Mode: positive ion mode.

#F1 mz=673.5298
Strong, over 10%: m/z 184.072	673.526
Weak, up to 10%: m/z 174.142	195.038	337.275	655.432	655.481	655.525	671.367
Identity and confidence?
sphingomyelin; SM 32:2;O2; C37H73N2O6P; [M+H]+. tR 4.5 min.
Annotated peaks: 184.072: C5H15NO4P+ | 673.526: C37H74N2O6P+ (precursor)

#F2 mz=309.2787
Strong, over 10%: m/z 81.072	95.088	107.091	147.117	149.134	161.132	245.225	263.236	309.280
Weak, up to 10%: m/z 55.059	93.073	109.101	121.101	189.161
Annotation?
Likely formula C20H36O2 ([M+H]+, ion C20H37O2+). Likely class: Fatty Acyls. (p = 0.94). tR 4.6 min.
Annotated peaks: 109.101: C8H13+ | 121.101: C9H13+ | 147.117: C11H15+ | 149.134: C11H17+ | 161.132: C12H17+ | 263.236: C18H31O+ (C2H6O lost) | 309.280: C20H37O2+ (precursor)

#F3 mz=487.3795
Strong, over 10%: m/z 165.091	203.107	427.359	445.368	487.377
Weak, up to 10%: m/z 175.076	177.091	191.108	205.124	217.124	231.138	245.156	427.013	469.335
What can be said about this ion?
The ion is C31H51O4+. (p = 1.00). tR 4.8 min.
Annotated peaks: 165.091: C10H13O2+ | 175.076: C11H11O2+ | 177.091: C11H13O2+ | 191.108: C12H15O2+ | 203.107: C13H15O2+ | 205.124: C13H17O2+ | 217.124: C14H17O2+ | 231.138: C15H19O2+ | 427.359: C29H47O2+ (C2H4O2 lost) | 445.368: C29H49O3+ (C2H2O lost) | 487.377: C31H51O4+ (precursor)

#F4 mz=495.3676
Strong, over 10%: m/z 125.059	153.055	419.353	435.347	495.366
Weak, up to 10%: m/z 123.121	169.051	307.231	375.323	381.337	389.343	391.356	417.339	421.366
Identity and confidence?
The ion is C29H51O6+. Another ion of the same compound would help confirm this. (p = 0.94). tR 4.9 min.
Annotated peaks: 125.059: C7H9O2+ | 153.055: C8H9O3+ | 169.051: C8H9O4+ | 381.337: C24H45O3+ | 389.343: C26H45O2+ | 391.356: C26H47O2+ | 419.353: C27H47O3+ (C2H4O3 lost) | 421.366: C27H49O3+ (C2H2O3 lost) | 435.347: C27H47O4+ (C2H4O2 lost) | 495.366: C29H51O6+ (precursor)

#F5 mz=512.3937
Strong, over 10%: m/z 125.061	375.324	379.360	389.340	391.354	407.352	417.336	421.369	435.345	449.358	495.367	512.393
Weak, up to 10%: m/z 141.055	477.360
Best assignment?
Likely formula C29H50O6 ([M+NH4]+, ion C29H54NO6+). (p = 0.94). tR 4.9 min.
Annotated peaks: 125.061: C7H9O2+ | 141.055: C7H9O3+ | 375.324: C25H43O2+ | 379.360: C25H47O2+ | 389.340: C26H45O2+ | 407.352: C26H47O3+ | 417.336: C27H45O3+ (C2H9NO3 lost) | 421.369: C27H49O3+ (C2H5NO3 lost) | 435.345: C27H47O4+ (C2H7NO2 lost) | 477.360: C29H49O5+ (H2O + NH3 lost) | 495.367: C29H51O6+ (NH3 lost) | 512.393: C29H54NO6+ (precursor)

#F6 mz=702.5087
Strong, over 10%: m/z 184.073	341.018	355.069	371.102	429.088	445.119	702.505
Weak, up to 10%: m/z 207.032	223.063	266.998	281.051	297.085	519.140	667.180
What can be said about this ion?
phosphatidylcholine; PC 30:2; C38H72NO8P; [M+H]+. tR 4.9 min.
Annotated peaks: 184.073: C5H15NO4P+ | 223.063: C14H9NO2+• | 702.505: C38H73NO8P+ (precursor)

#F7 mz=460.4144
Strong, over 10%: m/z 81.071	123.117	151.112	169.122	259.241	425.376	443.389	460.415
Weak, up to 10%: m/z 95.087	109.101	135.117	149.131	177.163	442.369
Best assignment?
The ion is C30H54NO2+. (p = 1.00). tR 4.9 min.
Annotated peaks: 109.101: C8H13+ | 123.117: C9H15+ | 135.117: C10H15+ | 151.112: C10H15O+ | 169.122: C10H17O2+ | 177.163: C13H21+ | 259.241: C19H31+ | 425.376: C30H49O+ (H2O + NH3 lost) | 443.389: C30H51O2+ (NH3 lost) | 460.415: C30H54NO2+ (precursor)

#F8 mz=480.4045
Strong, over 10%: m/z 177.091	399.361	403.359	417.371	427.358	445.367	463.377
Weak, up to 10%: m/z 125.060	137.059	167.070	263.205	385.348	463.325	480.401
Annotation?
The ion is C29H54NO4+. (p = 1.00). tR 4.9 min.
Annotated peaks: 125.060: C7H9O2+ | 137.059: C8H9O2+ | 167.070: C9H11O3+ | 177.091: C11H13O2+ | 385.348: C27H45O+ (C2H9NO3 lost) | 399.361: C28H47O+ (CH7NO3 lost) | 403.359: C27H47O2+ (C2H7NO2 lost) | 427.358: C29H47O2+ (2 H2O + NH3 lost) | 445.367: C29H49O3+ (H2O + NH3 lost) | 463.377: C29H51O4+ (NH3 lost) | 480.401: C29H54NO4+ (precursor)

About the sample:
Organism or sample type: Rattus norvegicus
Study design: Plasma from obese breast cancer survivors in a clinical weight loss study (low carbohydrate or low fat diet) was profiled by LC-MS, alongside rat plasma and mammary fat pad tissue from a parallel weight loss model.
This injection: method: QTOF positive mode; material: mammary gland fat pad
Dataset: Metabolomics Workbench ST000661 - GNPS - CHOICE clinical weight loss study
